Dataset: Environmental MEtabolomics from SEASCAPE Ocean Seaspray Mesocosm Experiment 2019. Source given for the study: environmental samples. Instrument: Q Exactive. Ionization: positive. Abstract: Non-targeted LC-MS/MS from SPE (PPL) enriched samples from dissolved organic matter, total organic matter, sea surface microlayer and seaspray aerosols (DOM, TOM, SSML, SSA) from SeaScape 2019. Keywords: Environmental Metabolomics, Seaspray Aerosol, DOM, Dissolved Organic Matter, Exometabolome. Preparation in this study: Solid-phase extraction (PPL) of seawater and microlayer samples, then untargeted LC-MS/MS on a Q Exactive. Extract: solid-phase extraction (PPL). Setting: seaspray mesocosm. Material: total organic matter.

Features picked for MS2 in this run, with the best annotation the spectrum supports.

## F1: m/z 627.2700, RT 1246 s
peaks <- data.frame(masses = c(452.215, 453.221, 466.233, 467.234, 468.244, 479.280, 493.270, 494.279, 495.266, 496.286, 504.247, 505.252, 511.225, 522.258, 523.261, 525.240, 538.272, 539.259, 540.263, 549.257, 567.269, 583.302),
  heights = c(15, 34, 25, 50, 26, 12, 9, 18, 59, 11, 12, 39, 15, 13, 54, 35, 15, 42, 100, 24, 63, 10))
No confident match or formula.

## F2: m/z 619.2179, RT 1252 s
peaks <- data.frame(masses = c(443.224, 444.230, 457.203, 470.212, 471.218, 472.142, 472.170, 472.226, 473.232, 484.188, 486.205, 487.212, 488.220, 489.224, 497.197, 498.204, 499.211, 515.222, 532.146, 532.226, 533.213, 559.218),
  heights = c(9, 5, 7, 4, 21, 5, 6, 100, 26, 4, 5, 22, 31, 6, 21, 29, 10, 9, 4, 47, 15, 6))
Unknown.

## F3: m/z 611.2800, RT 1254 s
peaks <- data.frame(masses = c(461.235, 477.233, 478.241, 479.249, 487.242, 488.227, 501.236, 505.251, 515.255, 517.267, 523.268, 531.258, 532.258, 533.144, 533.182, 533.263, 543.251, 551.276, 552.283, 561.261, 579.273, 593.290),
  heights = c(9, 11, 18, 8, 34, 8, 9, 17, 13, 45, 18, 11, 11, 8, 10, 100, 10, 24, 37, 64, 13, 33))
No confident match or formula.

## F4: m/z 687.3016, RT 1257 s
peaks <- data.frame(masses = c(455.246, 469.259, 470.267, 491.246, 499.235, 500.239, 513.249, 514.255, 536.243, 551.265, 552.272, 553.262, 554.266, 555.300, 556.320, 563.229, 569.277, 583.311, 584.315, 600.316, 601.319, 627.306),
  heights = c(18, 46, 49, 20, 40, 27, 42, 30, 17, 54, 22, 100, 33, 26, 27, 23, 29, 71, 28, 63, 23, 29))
No confident match or formula.

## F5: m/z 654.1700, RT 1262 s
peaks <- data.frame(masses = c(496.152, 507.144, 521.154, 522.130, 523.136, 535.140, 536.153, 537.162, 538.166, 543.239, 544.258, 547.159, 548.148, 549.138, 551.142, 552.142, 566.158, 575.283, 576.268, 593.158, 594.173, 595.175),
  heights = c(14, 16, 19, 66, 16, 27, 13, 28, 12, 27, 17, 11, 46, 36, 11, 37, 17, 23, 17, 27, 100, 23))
No annotation.

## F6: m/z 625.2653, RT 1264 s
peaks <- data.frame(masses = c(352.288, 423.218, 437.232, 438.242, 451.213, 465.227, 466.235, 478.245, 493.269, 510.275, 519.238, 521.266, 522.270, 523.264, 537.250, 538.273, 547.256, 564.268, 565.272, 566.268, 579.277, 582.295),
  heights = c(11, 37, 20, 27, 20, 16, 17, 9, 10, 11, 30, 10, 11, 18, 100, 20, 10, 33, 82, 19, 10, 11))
Composition C35H37N4O7+; not identified further. Class: Tetrapyrroles and derivatives.
Peaks: 423.218 = C27H27N4O+; 438.242 = C30H32NO2+ (C5H5N3O5 lost); 451.213 = C28H27N4O2+ (C7H10O5 lost); 510.275 = C32H36N3O3+ (C3HNO4 lost); 537.250 = C32H33N4O4+ (C3H4O3 lost)

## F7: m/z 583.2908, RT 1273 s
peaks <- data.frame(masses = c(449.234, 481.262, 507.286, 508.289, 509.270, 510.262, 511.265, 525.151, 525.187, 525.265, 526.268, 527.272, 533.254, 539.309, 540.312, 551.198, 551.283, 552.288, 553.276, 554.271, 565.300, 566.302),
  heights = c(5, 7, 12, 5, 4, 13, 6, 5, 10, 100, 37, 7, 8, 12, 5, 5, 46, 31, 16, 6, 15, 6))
No confident match or formula.

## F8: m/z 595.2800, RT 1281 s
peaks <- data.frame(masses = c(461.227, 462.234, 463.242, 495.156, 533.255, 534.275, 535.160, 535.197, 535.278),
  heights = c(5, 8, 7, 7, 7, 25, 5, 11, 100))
Unassigned.

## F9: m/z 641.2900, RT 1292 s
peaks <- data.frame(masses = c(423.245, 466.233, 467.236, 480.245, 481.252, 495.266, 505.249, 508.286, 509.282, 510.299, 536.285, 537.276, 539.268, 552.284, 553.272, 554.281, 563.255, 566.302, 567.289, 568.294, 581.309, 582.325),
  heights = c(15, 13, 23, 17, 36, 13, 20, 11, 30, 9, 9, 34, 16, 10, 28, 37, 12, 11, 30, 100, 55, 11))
No annotation.

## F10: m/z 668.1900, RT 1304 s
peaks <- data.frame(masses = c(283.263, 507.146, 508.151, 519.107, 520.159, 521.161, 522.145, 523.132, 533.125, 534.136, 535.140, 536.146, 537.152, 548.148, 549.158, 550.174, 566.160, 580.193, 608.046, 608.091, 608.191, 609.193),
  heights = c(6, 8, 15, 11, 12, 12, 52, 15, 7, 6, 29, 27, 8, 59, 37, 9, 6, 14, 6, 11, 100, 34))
Not annotated.

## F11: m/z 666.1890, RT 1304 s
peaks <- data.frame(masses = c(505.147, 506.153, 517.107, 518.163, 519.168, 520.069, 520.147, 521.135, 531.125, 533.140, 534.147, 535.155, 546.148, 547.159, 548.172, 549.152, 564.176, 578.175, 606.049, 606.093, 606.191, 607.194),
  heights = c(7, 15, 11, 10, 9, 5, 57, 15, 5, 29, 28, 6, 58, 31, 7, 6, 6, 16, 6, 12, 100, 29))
Not annotated.

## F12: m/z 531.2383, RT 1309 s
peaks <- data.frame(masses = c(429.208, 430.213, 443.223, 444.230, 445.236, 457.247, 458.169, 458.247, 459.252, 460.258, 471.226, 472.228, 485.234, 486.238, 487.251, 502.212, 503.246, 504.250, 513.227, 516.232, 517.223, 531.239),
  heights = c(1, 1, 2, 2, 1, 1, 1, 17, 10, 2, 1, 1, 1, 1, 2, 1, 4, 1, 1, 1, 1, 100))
No confident match or formula.

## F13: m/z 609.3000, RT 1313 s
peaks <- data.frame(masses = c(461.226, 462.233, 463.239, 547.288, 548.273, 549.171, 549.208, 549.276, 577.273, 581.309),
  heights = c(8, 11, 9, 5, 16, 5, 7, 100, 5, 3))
No confident match or formula.

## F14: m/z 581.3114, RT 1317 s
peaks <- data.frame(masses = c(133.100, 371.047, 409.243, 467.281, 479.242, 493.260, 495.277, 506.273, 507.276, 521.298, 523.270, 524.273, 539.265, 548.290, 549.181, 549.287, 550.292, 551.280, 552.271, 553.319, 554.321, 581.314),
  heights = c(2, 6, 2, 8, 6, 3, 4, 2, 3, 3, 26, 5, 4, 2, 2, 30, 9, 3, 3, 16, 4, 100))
Not annotated.

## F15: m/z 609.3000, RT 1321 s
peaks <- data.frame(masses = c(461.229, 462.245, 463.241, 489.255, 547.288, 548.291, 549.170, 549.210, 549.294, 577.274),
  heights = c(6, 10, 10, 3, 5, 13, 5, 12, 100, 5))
Not annotated.

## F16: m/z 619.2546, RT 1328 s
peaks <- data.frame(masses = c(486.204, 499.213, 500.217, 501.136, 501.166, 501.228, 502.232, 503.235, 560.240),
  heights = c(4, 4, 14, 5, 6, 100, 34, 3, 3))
No annotation.

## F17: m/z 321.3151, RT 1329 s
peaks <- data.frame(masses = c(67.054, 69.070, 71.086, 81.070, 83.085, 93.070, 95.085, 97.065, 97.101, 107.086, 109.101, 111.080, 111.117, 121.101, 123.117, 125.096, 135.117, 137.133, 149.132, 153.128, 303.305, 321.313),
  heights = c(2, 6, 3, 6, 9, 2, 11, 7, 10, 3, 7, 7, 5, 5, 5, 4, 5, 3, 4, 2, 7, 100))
Unassigned.

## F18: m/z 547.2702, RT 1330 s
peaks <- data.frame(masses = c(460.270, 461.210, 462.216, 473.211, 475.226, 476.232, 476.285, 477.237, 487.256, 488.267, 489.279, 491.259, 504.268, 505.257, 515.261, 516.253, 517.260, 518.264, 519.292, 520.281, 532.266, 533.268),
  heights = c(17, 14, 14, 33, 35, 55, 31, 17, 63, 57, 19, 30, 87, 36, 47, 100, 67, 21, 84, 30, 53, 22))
No confident match or formula.

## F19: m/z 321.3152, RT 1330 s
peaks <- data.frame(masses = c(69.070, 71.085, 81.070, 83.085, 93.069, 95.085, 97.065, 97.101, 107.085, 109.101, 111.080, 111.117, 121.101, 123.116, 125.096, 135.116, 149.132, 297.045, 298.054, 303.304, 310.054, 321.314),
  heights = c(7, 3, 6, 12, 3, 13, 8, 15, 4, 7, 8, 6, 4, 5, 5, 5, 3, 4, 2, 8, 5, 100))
Composition C22H41O+; not identified further.
Peaks: 69.070 = C5H9+; 71.085 = C5H11+; 81.070 = C6H9+; 83.085 = C6H11+; 93.069 = C7H9+; 95.085 = C7H11+; 97.065 = C6H9O+; 97.101 = C7H13+; 107.085 = C8H11+; 109.101 = C8H13+; 111.080 = C7H11O+; 111.117 = C8H15+; 121.101 = C9H13+; 123.116 = C9H15+ (C13H26O lost); 125.096 = C8H13O+ (C14H28 lost); 135.116 = C10H15+ (C12H26O lost); 149.132 = C11H17+ (C11H24O lost); 303.304 = C22H39+ (H2O lost); 321.314 = C22H41O+ precursor

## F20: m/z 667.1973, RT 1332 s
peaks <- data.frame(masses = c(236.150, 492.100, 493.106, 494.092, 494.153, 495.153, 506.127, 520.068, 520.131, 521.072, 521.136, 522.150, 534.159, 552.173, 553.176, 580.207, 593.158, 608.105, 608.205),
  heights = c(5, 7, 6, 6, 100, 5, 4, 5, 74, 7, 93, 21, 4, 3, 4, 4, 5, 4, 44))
Unknown.
